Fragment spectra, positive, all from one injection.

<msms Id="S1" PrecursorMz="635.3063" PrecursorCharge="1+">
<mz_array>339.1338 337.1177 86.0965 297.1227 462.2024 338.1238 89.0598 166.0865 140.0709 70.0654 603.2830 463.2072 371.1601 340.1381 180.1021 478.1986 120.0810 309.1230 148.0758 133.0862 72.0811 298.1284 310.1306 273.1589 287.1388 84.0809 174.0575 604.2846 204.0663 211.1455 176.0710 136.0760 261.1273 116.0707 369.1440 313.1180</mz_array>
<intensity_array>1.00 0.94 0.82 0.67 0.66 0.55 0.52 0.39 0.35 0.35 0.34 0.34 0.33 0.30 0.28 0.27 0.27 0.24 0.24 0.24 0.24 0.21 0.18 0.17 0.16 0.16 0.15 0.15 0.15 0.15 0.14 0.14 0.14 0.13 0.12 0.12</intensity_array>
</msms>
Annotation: Ion C34H43N4O8+, likely [M+H]+ of C34H42N4O8; structure open. RT = 3.5 min.
Candidates for C34H42N4O8 [M+H]+, with the chance of each: CCC1=C(C)C(Cc2[nH]c(C3c4[nH]c(CC5NC(=O)C(C)=C5CCO)c(C)c4C(=O)C3C(=O)OC)c(CCC(=O)O)c2C)NC1=O (in silico) 0.12 | not listed 0.88
Peak assignments: 603.2830 C33H39N4O7+ (CH4O lost) | 463.2072 C23H31N2O8+ | 462.2024 C26H28N3O5+ | 371.1601 C20H23N2O5+ | 369.1440 C20H21N2O5+ | 339.1338 C19H19N2O4+ | 338.1238 C16H20NO7+ | 337.1177 C19H17N2O4+ | 313.1180 C17H17N2O4+ | 310.1306 C15H20NO6+ | 309.1230 C18H17N2O3+ | 297.1227 C17H17N2O3+ | 287.1388 C16H19N2O3+ | 273.1589 C16H21N2O2+ | 261.1273 C19H17O+ | 211.1455 C11H19N2O2+ | 204.0663 C11H10NO3+ | 180.1021 C10H14NO2+ | 176.0710 C10H10NO2+ | 166.0865 C9H12NO2+ | 148.0758 C9H10NO+ | 140.0709 C7H10NO2+ | 136.0760 C8H10NO+ | 120.0810 C8H10N+ | 116.0707 C5H10NO2+ | 86.0965 C5H12N+ | 84.0809 C5H10N+ | 72.0811 C4H10N+ | 70.0654 C4H8N+

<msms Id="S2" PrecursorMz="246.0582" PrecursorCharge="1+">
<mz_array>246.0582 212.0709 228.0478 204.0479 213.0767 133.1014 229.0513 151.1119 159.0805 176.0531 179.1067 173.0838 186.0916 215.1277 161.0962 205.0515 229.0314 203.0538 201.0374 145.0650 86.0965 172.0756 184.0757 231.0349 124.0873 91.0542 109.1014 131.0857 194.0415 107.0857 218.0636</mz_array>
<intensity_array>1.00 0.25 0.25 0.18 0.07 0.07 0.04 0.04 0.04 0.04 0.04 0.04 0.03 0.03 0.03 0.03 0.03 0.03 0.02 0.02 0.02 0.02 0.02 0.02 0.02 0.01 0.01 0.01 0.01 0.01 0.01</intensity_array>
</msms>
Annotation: Ion C13H12NO2S+, likely [M+H]+ of C13H11NO2S; structure open. RT = 3.5 min.
Peak assignments: 246.0582 precursor | 229.0314 C13H9O2S+ (NH3 lost) | 228.0478 C13H10NOS+ (H2O lost) | 218.0636 C12H12NOS+ (CO lost) | 212.0709 C13H10NO2+ (H2S lost) | 204.0479 C11H10NOS+ (C2H2O lost) | 203.0538 C12H11OS+ (HNCO lost) | 201.0374 C12H9OS+ (CH3NO lost) | 186.0916 C12H12NO+ (COS lost) | 184.0757 C12H10NO+ (CH2OS lost) | 176.0531 C10H10NS+ (C3H2O2 lost) | 173.0838 C11H11NO+• | 172.0756 C11H10NO+ (C2H2OS lost) | 159.0805 C11H11O+ (C2HNOS lost) | 145.0650 C10H9O+ | 131.0857 C10H11+ | 91.0542 C7H7+

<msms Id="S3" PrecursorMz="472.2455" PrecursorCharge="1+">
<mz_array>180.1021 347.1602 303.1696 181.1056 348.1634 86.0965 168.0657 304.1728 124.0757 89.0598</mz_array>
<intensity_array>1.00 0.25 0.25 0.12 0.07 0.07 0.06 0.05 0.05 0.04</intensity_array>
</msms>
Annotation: Unassigned. RT = 3.3 min

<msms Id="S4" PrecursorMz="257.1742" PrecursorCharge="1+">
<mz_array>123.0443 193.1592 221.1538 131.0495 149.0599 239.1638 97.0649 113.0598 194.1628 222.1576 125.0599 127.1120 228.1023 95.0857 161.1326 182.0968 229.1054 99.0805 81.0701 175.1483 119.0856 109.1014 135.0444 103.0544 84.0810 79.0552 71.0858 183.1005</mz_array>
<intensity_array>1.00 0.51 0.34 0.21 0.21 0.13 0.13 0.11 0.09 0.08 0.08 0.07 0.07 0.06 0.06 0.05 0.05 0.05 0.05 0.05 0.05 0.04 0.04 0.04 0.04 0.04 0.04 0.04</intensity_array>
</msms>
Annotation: Ion C14H25O4+, likely [M+H]+ of C14H24O4; structure open. RT = 3.3 min.
Peak assignments: 239.1638 C14H23O3+ (H2O lost) | 221.1538 C14H21O2+ (2 H2O lost) | 193.1592 C13H21O+ (CH2O2 + H2O lost) | 183.1005 C10H15O3+ (C4H10O lost) | 175.1483 C13H19+ (CH6O4 lost) | 161.1326 C12H17+ (C2H8O4 lost) | 135.0444 C8H7O2+ | 131.0495 C9H7O+ | 127.1120 C8H15O+ | 125.0599 C7H9O2+ | 123.0443 C7H7O2+ | 119.0856 C9H11+ | 113.0598 C6H9O2+ | 109.1014 C8H13+ | 103.0544 C8H7+ | 99.0805 C6H11O+ | 97.0649 C6H9O+ | 95.0857 C7H11+ | 81.0701 C6H9+ | 79.0552 C6H7+ | 71.0858 C5H11+

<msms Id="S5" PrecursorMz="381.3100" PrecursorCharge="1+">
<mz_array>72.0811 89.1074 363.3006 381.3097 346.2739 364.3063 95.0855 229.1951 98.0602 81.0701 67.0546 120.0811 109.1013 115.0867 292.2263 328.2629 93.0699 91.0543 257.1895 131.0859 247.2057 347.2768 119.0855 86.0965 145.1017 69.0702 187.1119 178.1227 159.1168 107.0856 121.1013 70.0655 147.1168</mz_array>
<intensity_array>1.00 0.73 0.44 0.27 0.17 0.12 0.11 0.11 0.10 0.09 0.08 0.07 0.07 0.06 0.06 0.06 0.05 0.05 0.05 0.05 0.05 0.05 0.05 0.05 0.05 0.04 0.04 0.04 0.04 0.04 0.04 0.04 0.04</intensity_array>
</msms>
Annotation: Ion C22H41N2O3+, likely [M+H]+ of C22H40N2O3; structure open. RT = 3.6 min.
Candidates for C22H40N2O3 [M+H]+, with the chance of each: CCCCCC(O)C=CC1CCC(=O)C1CCCCC(=O)NCCCCN (in silico) 0.11 | not listed 0.89
Peak assignments: 381.3097 precursor | 363.3006 C22H39N2O2+ (H2O lost) | 346.2739 C22H36NO2+ (H2O + NH3 lost) | 328.2629 C22H34NO+ (2 H2O + NH3 lost) | 292.2263 C18H30NO2+ (C4H11NO lost) | 247.2057 C17H27O+ | 187.1119 C13H15O+ | 178.1227 C11H16NO+ | 159.1168 C12H15+ | 147.1168 C11H15+ | 145.1017 C11H13+ | 131.0859 C10H11+ | 120.0811 C8H10N+ | 119.0855 C9H11+ | 115.0867 C5H11N2O+ | 109.1013 C8H13+ | 107.0856 C8H11+ | 98.0602 C5H8NO+ | 95.0855 C7H11+ | 93.0699 C7H9+ | 91.0543 C7H7+ | 89.1074 C4H13N2+ | 86.0965 C5H12N+ | 81.0701 C6H9+ | 72.0811 C4H10N+ | 70.0655 C4H8N+ | 69.0702 C5H9+ | 67.0546 C5H7+

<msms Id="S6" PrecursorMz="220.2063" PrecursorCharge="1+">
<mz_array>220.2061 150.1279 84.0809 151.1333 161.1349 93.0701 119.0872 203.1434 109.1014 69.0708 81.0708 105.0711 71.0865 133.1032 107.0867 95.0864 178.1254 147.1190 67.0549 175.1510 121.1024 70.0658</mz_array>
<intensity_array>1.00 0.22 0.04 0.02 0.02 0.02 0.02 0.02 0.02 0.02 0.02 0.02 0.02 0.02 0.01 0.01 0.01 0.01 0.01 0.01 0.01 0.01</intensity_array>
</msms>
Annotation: Ion formula C15H26N+; adduct and structure open. RT = 3.5 min.
Peak assignments: 220.2061 precursor | 150.1279 C10H16N+ (C5H10 lost) | 109.1014 C8H13+ | 107.0867 C8H11+ | 105.0711 C8H9+ | 95.0864 C7H11+ | 93.0701 C7H9+ | 84.0809 C5H10N+ | 81.0708 C6H9+ | 71.0865 C5H11+ | 70.0658 C4H8N+ | 69.0708 C5H9+ | 67.0549 C5H7+

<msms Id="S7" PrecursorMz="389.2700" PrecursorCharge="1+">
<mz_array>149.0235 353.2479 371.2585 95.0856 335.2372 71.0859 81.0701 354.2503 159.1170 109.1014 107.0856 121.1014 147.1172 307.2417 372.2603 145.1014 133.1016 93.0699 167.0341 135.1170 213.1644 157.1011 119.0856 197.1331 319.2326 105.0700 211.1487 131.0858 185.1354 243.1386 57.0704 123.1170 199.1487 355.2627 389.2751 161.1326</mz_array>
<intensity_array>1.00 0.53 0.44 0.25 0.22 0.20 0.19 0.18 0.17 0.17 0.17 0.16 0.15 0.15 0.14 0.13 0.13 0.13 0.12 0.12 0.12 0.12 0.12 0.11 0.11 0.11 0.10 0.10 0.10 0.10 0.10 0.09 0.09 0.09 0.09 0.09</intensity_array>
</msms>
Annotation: Ion formula C24H37O4+; adduct and structure open. RT = 3.6 min.
Peak assignments: 371.2585 C24H35O3+ (H2O lost) | 353.2479 C24H33O2+ (2 H2O lost) | 335.2372 C24H31O+ (3 H2O lost) | 307.2417 C23H31+ (CH6O4 lost) | 243.1386 C16H19O2+ | 213.1644 C16H21+ | 211.1487 C16H19+ | 199.1487 C15H19+ | 197.1331 C15H17+ | 167.0341 C8H7O4+ | 161.1326 C12H17+ | 159.1170 C12H15+ | 157.1011 C12H13+ | 149.0235 C8H5O3+ | 147.1172 C11H15+ | 145.1014 C11H13+ | 135.1170 C10H15+ | 133.1016 C10H13+ | 131.0858 C10H11+ | 123.1170 C9H15+ | 119.0856 C9H11+ | 109.1014 C8H13+ | 107.0856 C8H11+ | 105.0700 C8H9+ | 95.0856 C7H11+ | 93.0699 C7H9+ | 81.0701 C6H9+ | 71.0859 C5H11+ | 57.0704 C4H9+

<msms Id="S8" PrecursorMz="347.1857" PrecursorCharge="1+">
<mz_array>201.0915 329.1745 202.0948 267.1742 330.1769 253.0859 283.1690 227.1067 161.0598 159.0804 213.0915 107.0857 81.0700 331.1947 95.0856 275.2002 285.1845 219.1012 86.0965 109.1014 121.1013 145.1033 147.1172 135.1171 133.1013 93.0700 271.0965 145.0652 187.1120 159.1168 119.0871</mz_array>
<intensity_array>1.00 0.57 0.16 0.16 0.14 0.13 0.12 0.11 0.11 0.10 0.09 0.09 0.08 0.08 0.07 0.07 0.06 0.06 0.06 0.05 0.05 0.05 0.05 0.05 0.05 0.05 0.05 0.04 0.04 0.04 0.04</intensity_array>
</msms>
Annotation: Ion formula C20H27O5+; adduct and structure open. RT = 3.5 min.
Peak assignments: 329.1745 C20H25O4+ (H2O lost) | 285.1845 C19H25O2+ (CH2O3 lost) | 283.1690 C19H23O2+ (CH2O2 + H2O lost) | 275.2002 C18H27O2+ (C2O3 lost) | 267.1742 C19H23O+ (CH4O4 lost) | 227.1067 C15H15O2+ | 219.1012 C13H15O3+ | 213.0915 C14H13O2+ | 201.0915 C13H13O2+ | 187.1120 C13H15O+ | 161.0598 C10H9O2+ | 159.1168 C12H15+ | 159.0804 C11H11O+ | 147.1172 C11H15+ | 145.0652 C10H9O+ | 135.1171 C10H15+ | 133.1013 C10H13+ | 109.1014 C8H13+ | 107.0857 C8H11+ | 95.0856 C7H11+ | 93.0700 C7H9+ | 81.0700 C6H9+

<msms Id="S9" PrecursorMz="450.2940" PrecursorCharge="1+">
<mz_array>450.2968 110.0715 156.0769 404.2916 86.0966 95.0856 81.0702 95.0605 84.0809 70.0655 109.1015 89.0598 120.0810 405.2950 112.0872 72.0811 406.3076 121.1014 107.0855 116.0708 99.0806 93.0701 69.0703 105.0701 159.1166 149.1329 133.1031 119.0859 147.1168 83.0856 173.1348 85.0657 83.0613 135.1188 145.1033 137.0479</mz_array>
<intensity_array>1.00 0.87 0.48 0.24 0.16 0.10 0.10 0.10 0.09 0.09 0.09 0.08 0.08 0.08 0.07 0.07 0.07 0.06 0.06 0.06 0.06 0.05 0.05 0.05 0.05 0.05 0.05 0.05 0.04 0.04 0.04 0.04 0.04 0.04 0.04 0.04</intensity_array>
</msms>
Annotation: Tentative composition C24H40N3O5+. RT = 3.4 min.
Peak assignments: 450.2968 precursor | 406.3076 C23H40N3O3+ (CO2 lost) | 404.2916 C23H38N3O3+ (CH2O2 lost) | 159.1166 C12H15+ | 156.0769 C6H10N3O2+ | 149.1329 C11H17+ | 147.1168 C11H15+ | 120.0810 C8H10N+ | 119.0859 C9H11+ | 116.0708 C5H10NO2+ | 112.0872 C5H10N3+ | 110.0715 C5H8N3+ | 109.1015 C8H13+ | 107.0855 C8H11+ | 105.0701 C8H9+ | 99.0806 C6H11O+ | 95.0856 C7H11+ | 95.0605 C5H7N2+ | 93.0701 C7H9+ | 86.0966 C5H12N+ | 85.0657 C5H9O+ | 84.0809 C5H10N+ | 83.0856 C6H11+ | 83.0613 C4H7N2+ | 81.0702 C6H9+ | 72.0811 C4H10N+ | 70.0655 C4H8N+ | 69.0703 C5H9+

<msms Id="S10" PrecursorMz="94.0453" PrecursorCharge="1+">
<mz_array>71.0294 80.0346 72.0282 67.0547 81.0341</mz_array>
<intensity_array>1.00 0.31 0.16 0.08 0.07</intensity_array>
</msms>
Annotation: No confident match or formula. RT = 3.6 min

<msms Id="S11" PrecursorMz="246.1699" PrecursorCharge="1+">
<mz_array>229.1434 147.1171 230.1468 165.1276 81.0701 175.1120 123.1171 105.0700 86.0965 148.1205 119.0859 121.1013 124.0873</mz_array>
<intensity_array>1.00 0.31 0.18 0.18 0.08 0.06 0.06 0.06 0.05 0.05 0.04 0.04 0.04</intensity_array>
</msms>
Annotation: Ion formula C12H24NO4+; adduct and structure open. RT = 3.6 min.
Peak assignments: 229.1434 C12H21O4+ (NH3 lost) | 175.1120 C12H15O+ (H9NO3 lost) | 165.1276 C11H17O+ (CH7NO3 lost) | 147.1171 C11H15+ (CH9NO4 lost) | 123.1171 C9H15+ | 119.0859 C9H11+ | 105.0700 C8H9+ | 81.0701 C6H9+

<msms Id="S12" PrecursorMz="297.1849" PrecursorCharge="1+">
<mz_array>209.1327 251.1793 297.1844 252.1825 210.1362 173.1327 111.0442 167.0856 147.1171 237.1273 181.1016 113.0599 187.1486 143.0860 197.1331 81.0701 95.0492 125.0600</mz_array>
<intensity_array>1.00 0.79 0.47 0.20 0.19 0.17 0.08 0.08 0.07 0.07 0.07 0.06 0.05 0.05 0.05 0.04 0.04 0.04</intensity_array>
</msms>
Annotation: Ion formula C20H25O2+; adduct and structure open. RT = 3.6 min.
Peak assignments: 297.1844 precursor | 251.1793 C19H23+ (CH2O2 lost) | 237.1273 C17H17O+ (C3H8O lost) | 209.1327 C16H17+ (C4H8O2 lost) | 197.1331 C15H17+ | 187.1486 C14H19+ | 181.1016 C14H13+ | 173.1327 C13H17+ | 167.0856 C13H11+ | 147.1171 C11H15+ | 143.0860 C11H11+ | 125.0600 C7H9O2+ | 113.0599 C6H9O2+ | 111.0442 C6H7O2+ | 95.0492 C6H7O+ | 81.0701 C6H9+

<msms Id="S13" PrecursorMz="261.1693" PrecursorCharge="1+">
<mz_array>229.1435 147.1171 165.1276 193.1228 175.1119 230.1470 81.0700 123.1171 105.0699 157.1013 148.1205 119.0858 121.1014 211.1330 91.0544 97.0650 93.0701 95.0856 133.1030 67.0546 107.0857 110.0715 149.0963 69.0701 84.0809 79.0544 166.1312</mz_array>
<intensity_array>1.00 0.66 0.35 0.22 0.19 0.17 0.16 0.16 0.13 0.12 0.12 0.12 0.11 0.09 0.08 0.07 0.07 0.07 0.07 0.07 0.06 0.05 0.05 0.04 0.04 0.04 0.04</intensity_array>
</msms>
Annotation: Ion C13H25O5+, likely [M+H]+ of C13H24O5; structure open. RT = 3.6 min.
Candidates for C13H24O5 [M+H]+, with the chance of each: COC(=O)CCCCCCCCC(O)CC(=O)O (in silico) 0.08 | 3-methoxydodecanedioic acid, COC(CCCCCCCCC(=O)O)CC(=O)O 0.04 | not listed 0.88
Peak assignments: 229.1435 C12H21O4+ (CH4O lost) | 211.1330 C12H19O3+ (CH6O2 lost) | 193.1228 C12H17O2+ (CH8O3 lost) | 175.1119 C12H15O+ (CH10O4 lost) | 165.1276 C11H17O+ (C2H8O4 lost) | 157.1013 C12H13+ | 149.0963 C10H13O+ | 147.1171 C11H15+ | 123.1171 C9H15+ | 119.0858 C9H11+ | 107.0857 C8H11+ | 105.0699 C8H9+ | 97.0650 C6H9O+ | 95.0856 C7H11+ | 93.0701 C7H9+ | 91.0544 C7H7+ | 81.0700 C6H9+ | 79.0544 C6H7+ | 69.0701 C5H9+ | 67.0546 C5H7+

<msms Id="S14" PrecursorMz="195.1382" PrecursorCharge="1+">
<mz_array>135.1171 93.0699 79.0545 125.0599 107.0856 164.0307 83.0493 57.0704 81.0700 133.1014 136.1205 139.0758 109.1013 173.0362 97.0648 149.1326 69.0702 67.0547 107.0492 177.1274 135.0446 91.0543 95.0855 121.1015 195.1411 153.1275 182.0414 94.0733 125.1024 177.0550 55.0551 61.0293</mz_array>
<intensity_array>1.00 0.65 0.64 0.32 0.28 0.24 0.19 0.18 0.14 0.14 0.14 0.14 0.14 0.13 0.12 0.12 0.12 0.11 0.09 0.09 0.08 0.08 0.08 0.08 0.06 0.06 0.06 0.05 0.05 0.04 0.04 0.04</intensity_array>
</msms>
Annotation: Ion formula C12H19O2+; adduct and structure open. RT = 3.4 min.
Peak assignments: 177.1274 C12H17O+ (H2O lost) | 153.1275 C10H17O+ (C2H2O lost) | 149.1326 C11H17+ (CH2O2 lost) | 139.0758 C8H11O2+ (C4H8 lost) | 135.1171 C10H15+ (C2H4O2 lost) | 133.1014 C10H13+ (C2H6O2 lost) | 125.0599 C7H9O2+ (C5H10 lost) | 109.1013 C8H13+ (C4H6O2 lost) | 107.0856 C8H11+ (C4H8O2 lost) | 107.0492 C7H7O+ (C5H12O lost) | 97.0648 C6H9O+ (C6H10O lost) | 95.0855 C7H11+ | 93.0699 C7H9+ | 91.0543 C7H7+ | 83.0493 C5H7O+ | 81.0700 C6H9+ | 79.0545 C6H7+ | 69.0702 C5H9+ | 67.0547 C5H7+ | 61.0293 C2H5O2+ | 57.0704 C4H9+ | 55.0551 C4H7+

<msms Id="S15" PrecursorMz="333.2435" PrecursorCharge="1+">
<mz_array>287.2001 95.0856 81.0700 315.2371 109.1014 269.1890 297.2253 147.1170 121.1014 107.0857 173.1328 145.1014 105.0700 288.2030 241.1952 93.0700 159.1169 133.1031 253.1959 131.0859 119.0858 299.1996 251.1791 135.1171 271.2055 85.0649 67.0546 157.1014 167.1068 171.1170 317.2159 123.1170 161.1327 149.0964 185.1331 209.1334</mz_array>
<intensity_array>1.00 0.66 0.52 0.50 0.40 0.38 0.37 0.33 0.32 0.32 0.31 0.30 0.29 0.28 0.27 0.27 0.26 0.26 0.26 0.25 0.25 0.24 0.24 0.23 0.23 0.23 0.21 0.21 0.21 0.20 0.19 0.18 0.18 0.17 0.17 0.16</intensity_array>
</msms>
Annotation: Ion C21H33O3+, likely [M+H]+ of C21H32O3; structure open. RT = 3.6 min.
Candidates for C21H32O3 [M+H]+, with the chance of each: Alfaxalone, CC(=O)C1CCC2C3CCC4CC(O)CCC4(C)C3C(=O)CC12C 0.30 | 17beta-Hydroxyandrost-5-en-3-one ethylene acetal, CC12CCC3(CC1=CCC1C2CCC2(C)C(O)CCC12)OCCO3 0.08 | CC(O)C1CCC2C3=CC=C4CC(O)CC(O)C4(C)C3CCC21C 0.07 | CC12CCC(O)CC1=CCC1C2CCC2(C)C1CCC21OCCO1 0.06 | CC1(O)OCC23CCC4C(CC=C5CC(O)CCC54C)C2CCC13 0.05 | not listed 0.44
Peak assignments: 299.1996 C20H27O2+ (CH6O lost) | 287.2001 C19H27O2+ (C2H6O lost) | 271.2055 C19H27O+ (C2H6O2 lost) | 269.1890 C19H25O+ (C2H8O2 lost) | 253.1959 C19H25+ (C2H8O3 lost) | 251.1791 C19H23+ (C2H10O3 lost) | 241.1952 C18H25+ (C3H8O3 lost) | 185.1331 C14H17+ | 173.1328 C13H17+ | 171.1170 C13H15+ | 167.1068 C10H15O2+ | 161.1327 C12H17+ | 159.1169 C12H15+ | 157.1014 C12H13+ | 149.0964 C10H13O+ | 147.1170 C11H15+ | 145.1014 C11H13+ | 135.1171 C10H15+ | 131.0859 C10H11+ | 123.1170 C9H15+ | 119.0858 C9H11+ | 109.1014 C8H13+ | 107.0857 C8H11+ | 105.0700 C8H9+ | 95.0856 C7H11+ | 93.0700 C7H9+ | 85.0649 C5H9O+ | 81.0700 C6H9+ | 67.0546 C5H7+

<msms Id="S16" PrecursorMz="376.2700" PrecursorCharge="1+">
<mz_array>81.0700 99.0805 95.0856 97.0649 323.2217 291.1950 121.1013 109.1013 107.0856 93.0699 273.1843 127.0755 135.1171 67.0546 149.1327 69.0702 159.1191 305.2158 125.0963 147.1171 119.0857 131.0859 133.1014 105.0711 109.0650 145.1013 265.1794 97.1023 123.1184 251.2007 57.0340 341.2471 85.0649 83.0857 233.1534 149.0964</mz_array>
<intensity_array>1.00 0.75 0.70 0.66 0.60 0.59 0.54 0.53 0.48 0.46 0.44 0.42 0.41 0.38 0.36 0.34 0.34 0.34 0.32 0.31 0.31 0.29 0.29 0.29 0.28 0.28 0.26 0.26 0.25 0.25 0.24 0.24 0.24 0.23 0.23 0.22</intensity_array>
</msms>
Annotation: Ion formula C19H38NO6+; adduct and structure open. RT = 3.6 min.
Peak assignments: 323.2217 C19H31O4+ (2 H2O + NH3 lost) | 291.1950 C18H27O3+ (CH11NO3 lost) | 273.1843 C18H25O2+ | 265.1794 C16H25O3+ | 251.2007 C16H27O2+ | 149.1327 C11H17+ | 149.0964 C10H13O+ | 147.1171 C11H15+ | 145.1013 C11H13+ | 135.1171 C10H15+ | 133.1014 C10H13+ | 131.0859 C10H11+ | 127.0755 C7H11O2+ | 125.0963 C8H13O+ | 119.0857 C9H11+ | 109.1013 C8H13+ | 109.0650 C7H9O+ | 107.0856 C8H11+ | 105.0711 C8H9+ | 99.0805 C6H11O+ | 97.1023 C7H13+ | 97.0649 C6H9O+ | 95.0856 C7H11+ | 93.0699 C7H9+ | 85.0649 C5H9O+ | 83.0857 C6H11+ | 81.0700 C6H9+ | 69.0702 C5H9+ | 67.0546 C5H7+ | 57.0340 C3H5O+

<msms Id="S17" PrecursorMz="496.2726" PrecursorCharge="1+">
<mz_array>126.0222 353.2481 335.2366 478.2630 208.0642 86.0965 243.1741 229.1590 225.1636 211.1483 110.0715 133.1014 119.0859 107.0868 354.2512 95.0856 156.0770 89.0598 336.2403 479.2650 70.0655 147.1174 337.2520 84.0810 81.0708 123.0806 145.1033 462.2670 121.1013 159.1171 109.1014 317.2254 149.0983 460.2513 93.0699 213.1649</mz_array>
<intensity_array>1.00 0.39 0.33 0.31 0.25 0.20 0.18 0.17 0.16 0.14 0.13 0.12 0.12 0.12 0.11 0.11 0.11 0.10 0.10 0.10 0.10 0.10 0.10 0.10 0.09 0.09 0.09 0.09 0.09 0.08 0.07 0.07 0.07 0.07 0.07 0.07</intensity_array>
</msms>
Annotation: Ion formula C26H42NO6S+; adduct and structure open. RT = 3.5 min.
Peak assignments: 478.2630 C26H40NO5S+ (H2O lost) | 460.2513 C26H38NO4S+ (2 H2O lost) | 353.2481 C24H33O2+ | 337.2520 C24H33O+ | 335.2366 C24H31O+ | 317.2254 C24H29+ | 243.1741 C17H23O+ | 229.1590 C16H21O+ | 225.1636 C17H21+ | 213.1649 C16H21+ | 211.1483 C16H19+ | 208.0642 C7H14NO4S+ | 159.1171 C12H15+ | 147.1174 C11H15+ | 133.1014 C10H13+ | 126.0222 C2H8NO3S+ | 123.0806 C8H11O+ | 119.0859 C9H11+ | 109.1014 C8H13+ | 107.0868 C8H11+ | 95.0856 C7H11+ | 93.0699 C7H9+ | 86.0965 C5H12N+ | 84.0810 C5H10N+ | 81.0708 C6H9+ | 70.0655 C4H8N+

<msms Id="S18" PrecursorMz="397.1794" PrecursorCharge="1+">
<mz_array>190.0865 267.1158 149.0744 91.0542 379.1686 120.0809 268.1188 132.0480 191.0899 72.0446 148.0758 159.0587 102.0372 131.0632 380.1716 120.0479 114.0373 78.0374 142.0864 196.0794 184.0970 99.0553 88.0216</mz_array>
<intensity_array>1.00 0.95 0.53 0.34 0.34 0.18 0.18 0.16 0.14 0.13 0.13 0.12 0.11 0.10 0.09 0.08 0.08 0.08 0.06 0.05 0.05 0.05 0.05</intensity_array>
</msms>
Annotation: Ion C19H29N2O5S+, likely [M+H]+ of C19H28N2O5S; structure open. RT = 3.4 min.
Candidates for C19H28N2O5S [M+H]+, with the chance of each: CC(C)(CO)C(O)C(=O)NCCC(=O)NCCSC(=O)Cc1ccccc1 (in silico) 0.21 | not listed 0.79
Peak assignments: 379.1686 C19H27N2O4S+ (H2O lost) | 267.1158 C13H19N2O2S+ | 196.0794 C10H14NOS+ | 190.0865 C11H12NO2+ | 184.0970 C9H14NO3+ | 159.0587 C6H11N2OS+ | 149.0744 C5H13N2OS+ | 148.0758 C9H10NO+ | 142.0864 C7H12NO2+ | 132.0480 C5H10NOS+ | 131.0632 C5H11N2S+ | 120.0809 C8H10N+ | 120.0479 C4H10NOS+ | 114.0373 C5H8NS+ | 102.0372 C4H8NS+ | 99.0553 C4H7N2O+ | 91.0542 C7H7+ | 88.0216 C3H6NS+ | 78.0374 C2H8NS+ | 72.0446 C3H6NO+

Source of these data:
Species: Mus musculus
Instrument: Q Exactive
Sample: treatment: intermittent hypoxia and hypercapnia; genotype: Ldlr knockout; health: obstructive sleep apnea model; time: age 10 weeks; medium: high-fat diet; material: feces; method: RPLC positive mode Q Exactive
Study: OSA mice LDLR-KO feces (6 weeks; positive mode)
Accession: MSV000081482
